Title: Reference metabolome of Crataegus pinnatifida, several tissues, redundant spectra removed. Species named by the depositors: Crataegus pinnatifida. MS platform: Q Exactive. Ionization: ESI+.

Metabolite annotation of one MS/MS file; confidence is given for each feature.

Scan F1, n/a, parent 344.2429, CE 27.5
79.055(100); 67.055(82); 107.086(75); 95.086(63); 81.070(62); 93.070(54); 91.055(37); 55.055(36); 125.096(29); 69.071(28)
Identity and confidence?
C18H34NO5+; most likely C18H30O5 as [M+NH4]+. No structure assigned. Estimated probability 0.95.
Peak formulas, by exact mass: m/z 55.055 C4H7+; m/z 67.055 C5H7+; m/z 69.071 C5H9+; m/z 79.055 C6H7+; m/z 81.070 C6H9+; m/z 91.055 C7H7+; m/z 93.070 C7H9+; m/z 95.086 C7H11+; m/z 107.086 C8H11+; m/z 125.096 C8H13O+

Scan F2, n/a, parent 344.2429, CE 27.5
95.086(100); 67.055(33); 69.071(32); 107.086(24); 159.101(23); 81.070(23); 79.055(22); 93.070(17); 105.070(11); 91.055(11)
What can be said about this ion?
C18H34NO5+; most likely C18H30O5 as [M+NH4]+. No structure assigned. Estimated probability 0.92.
Peak formulas, by exact mass: m/z 67.055 C5H7+; m/z 69.071 C5H9+; m/z 79.055 C6H7+; m/z 81.070 C6H9+; m/z 91.055 C7H7+; m/z 93.070 C7H9+; m/z 95.086 C7H11+; m/z 105.070 C8H9+; m/z 107.086 C8H11+; m/z 159.101 C8H15O3+

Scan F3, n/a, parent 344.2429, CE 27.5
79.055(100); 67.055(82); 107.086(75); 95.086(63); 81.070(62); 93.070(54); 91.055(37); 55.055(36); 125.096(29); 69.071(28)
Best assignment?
C18H34NO5+; most likely C18H30O5 as [M+NH4]+. No structure assigned. Estimated probability 0.95.
Peak formulas, by exact mass: m/z 55.055 C4H7+; m/z 67.055 C5H7+; m/z 69.071 C5H9+; m/z 79.055 C6H7+; m/z 81.070 C6H9+; m/z 91.055 C7H7+; m/z 93.070 C7H9+; m/z 95.086 C7H11+; m/z 107.086 C8H11+; m/z 125.096 C8H13O+

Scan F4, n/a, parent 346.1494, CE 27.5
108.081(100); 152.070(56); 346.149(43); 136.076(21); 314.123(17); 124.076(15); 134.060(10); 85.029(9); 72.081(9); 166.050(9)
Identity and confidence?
Composition C15H24NO8+; not identified further. Likely class: Pyridines and derivatives. Estimated probability 1.00.
Peak formulas, by exact mass: m/z 72.081 C4H10N+; m/z 85.029 C4H5O2+; m/z 108.081 C7H10N+; m/z 124.076 C7H10NO+; m/z 134.060 C8H8NO+; m/z 136.076 C8H10NO+; m/z 152.070 C8H10NO2+; m/z 166.050 C8H8NO3+; m/z 314.123 C14H20NO7+ (loss of CH4O); m/z 346.149 C15H24NO8+ (precursor)

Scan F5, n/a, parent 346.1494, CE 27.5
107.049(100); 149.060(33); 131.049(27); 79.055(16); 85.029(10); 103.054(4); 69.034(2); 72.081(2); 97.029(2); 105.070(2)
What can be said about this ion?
C15H24NO8+; most likely C15H20O8 as [M+NH4]+. No structure assigned. Estimated probability 1.00.
Peak formulas, by exact mass: m/z 79.055 C6H7+; m/z 85.029 C4H5O2+; m/z 103.054 C8H7+; m/z 107.049 C7H7O+; m/z 131.049 C9H7O+; m/z 149.060 C9H9O2+

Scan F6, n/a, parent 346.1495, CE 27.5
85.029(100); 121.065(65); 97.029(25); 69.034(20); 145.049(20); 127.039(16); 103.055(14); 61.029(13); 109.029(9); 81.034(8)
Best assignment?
C15H24NO8+; most likely C15H20O8 as [M+NH4]+. No structure assigned. Estimated probability 1.00.
Peak formulas, by exact mass: m/z 61.029 C2H5O2+; m/z 69.034 C4H5O+; m/z 81.034 C5H5O+; m/z 85.029 C4H5O2+; m/z 97.029 C5H5O2+; m/z 103.055 C8H7+; m/z 109.029 C6H5O2+; m/z 121.065 C8H9O+; m/z 127.039 C6H7O3+; m/z 145.049 C6H9O4+
Ranked candidates for C15H20O8 [M+NH4]+: 3-phenyllactyl-glucose, O=C(OC1OC(CO)C(O)C(O)C1O)C(O)Cc1ccccc1: 0.14; O=C(O)C(Cc1ccccc1)OC1OC(CO)C(O)C(O)C1O (in silico): 0.06; O=C(O)C(COC1OC(CO)C(O)C(O)C1O)c1ccccc1: 0.03; not listed: 0.77

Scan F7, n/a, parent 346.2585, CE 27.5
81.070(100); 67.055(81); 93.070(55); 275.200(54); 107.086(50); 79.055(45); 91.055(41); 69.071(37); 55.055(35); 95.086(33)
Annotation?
C18H36NO5+; most likely C18H32O5 as [M+NH4]+. No structure assigned. Likely class: Fatty Acyls. Estimated probability 0.95.
Peak formulas, by exact mass: m/z 55.055 C4H7+; m/z 67.055 C5H7+; m/z 69.071 C5H9+; m/z 79.055 C6H7+; m/z 81.070 C6H9+; m/z 91.055 C7H7+; m/z 93.070 C7H9+; m/z 95.086 C7H11+; m/z 107.086 C8H11+; m/z 275.200 C18H27O2+ (loss of H9NO3)

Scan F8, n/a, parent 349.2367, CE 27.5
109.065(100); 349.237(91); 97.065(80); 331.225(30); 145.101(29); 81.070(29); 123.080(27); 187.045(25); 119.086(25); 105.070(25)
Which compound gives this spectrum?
C21H33O4+; most likely C21H32O4 as [M+H]+. No structure assigned. Likely class: Steroids and steroid derivatives. Estimated probability 0.94.
Peak formulas, by exact mass: m/z 81.070 C6H9+; m/z 97.065 C6H9O+; m/z 105.070 C8H9+; m/z 109.065 C7H9O+; m/z 119.086 C9H11+; m/z 123.080 C8H11O+; m/z 145.101 C11H13+; m/z 349.237 C21H33O4+ (precursor)
Ranked candidates for C21H32O4 [M+H]+: CC12CCC3C4CCC(=O)C=C4CCC3C1CCC(O)C2C(O)CO: 0.07; 17,20,21-Trihydroxypregn-4-en-3-one, CC12CCC(=O)C=C1CCC1C2CCC2(C)C1CCC2(O)C(O)CO: 0.05; not listed: 0.88

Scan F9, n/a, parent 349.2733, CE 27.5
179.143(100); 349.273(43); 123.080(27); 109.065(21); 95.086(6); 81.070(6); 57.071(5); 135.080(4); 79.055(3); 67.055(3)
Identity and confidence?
Composition C22H37O3+; not identified further. Likely class: Fatty Acyls. Estimated probability 1.00.
Peak formulas, by exact mass: m/z 57.071 C4H9+; m/z 81.070 C6H9+; m/z 95.086 C7H11+; m/z 109.065 C7H9O+; m/z 123.080 C8H11O+; m/z 179.143 C12H19O+; m/z 349.273 C22H37O3+ (precursor)

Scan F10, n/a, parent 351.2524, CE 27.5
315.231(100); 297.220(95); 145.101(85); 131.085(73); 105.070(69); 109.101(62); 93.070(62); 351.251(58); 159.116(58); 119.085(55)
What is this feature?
C21H35O4+; most likely C21H34O4 as [M+H]+. No structure assigned. Likely class: Steroids and steroid derivatives. Estimated probability 0.92.
Peak formulas, by exact mass: m/z 93.070 C7H9+; m/z 105.070 C8H9+; m/z 109.101 C8H13+; m/z 119.085 C9H11+; m/z 131.085 C10H11+; m/z 145.101 C11H13+; m/z 159.116 C12H15+; m/z 315.231 C21H31O2+ (loss of 2 H2O); m/z 351.251 C21H35O4+ (precursor)
Ranked candidates for C21H34O4 [M+H]+: 3alpha,20alpha,21-Trihydroxy-5beta-pregnane-11-one, CC12CC(=O)C3C(CCC4CC(O)CCC43C)C1CCC2C(O)CO: 0.30; Pregnanetriolone, CC(O)C1(O)CCC2C3CCC4CC(O)CCC4(C)C3C(=O)CC21C: 0.07; not listed: 0.63

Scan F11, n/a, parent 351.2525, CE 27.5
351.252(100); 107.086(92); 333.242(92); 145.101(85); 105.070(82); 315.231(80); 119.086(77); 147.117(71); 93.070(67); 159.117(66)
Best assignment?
C21H35O4+; most likely C21H34O4 as [M+H]+. No structure assigned. Likely class: Steroids and steroid derivatives. Estimated probability 0.92.
Peak formulas, by exact mass: m/z 93.070 C7H9+; m/z 105.070 C8H9+; m/z 107.086 C8H11+; m/z 119.086 C9H11+; m/z 145.101 C11H13+; m/z 147.117 C11H15+; m/z 159.117 C12H15+; m/z 315.231 C21H31O2+ (loss of 2 H2O); m/z 333.242 C21H33O3+ (loss of H2O); m/z 351.252 C21H35O4+ (precursor)
Ranked candidates for C21H34O4 [M+H]+: 3alpha,20alpha,21-Trihydroxy-5beta-pregnane-11-one, CC12CC(=O)C3C(CCC4CC(O)CCC43C)C1CCC2C(O)CO: 0.30; Pregnanetriolone, CC(O)C1(O)CCC2C3CCC4CC(O)CCC4(C)C3C(=O)CC21C: 0.07; not listed: 0.63

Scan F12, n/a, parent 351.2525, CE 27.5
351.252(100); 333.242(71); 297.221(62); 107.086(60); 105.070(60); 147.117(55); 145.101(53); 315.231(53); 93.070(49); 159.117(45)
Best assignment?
C21H35O4+; most likely C21H34O4 as [M+H]+. No structure assigned. Likely class: Steroids and steroid derivatives. Estimated probability 0.93.
Peak formulas, by exact mass: m/z 93.070 C7H9+; m/z 105.070 C8H9+; m/z 107.086 C8H11+; m/z 145.101 C11H13+; m/z 147.117 C11H15+; m/z 159.117 C12H15+; m/z 297.221 C21H29O+ (loss of 3 H2O); m/z 315.231 C21H31O2+ (loss of 2 H2O); m/z 333.242 C21H33O3+ (loss of H2O); m/z 351.252 C21H35O4+ (precursor)
Ranked candidates for C21H34O4 [M+H]+: 3alpha,20alpha,21-Trihydroxy-5beta-pregnane-11-one, CC12CC(=O)C3C(CCC4CC(O)CCC43C)C1CCC2C(O)CO: 0.30; Pregnanetriolone, CC(O)C1(O)CCC2C3CCC4CC(O)CCC4(C)C3C(=O)CC21C: 0.07; not listed: 0.63
